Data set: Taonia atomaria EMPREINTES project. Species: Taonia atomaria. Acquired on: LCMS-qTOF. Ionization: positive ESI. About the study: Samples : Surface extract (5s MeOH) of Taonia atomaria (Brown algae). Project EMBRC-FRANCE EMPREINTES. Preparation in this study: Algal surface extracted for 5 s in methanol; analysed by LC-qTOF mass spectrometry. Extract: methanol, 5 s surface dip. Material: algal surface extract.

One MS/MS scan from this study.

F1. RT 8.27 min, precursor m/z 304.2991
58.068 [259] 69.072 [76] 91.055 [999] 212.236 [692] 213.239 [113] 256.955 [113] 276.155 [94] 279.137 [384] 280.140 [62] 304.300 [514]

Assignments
F1 (304.2991): Ion formula C21H38N+; adduct and structure open. Likely class: Benzene and substituted derivatives.
Assigned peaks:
  91.055 C7H7+
  212.236 C14H30N+ (loss of C7H8)
  304.300 C21H38N+ (precursor)
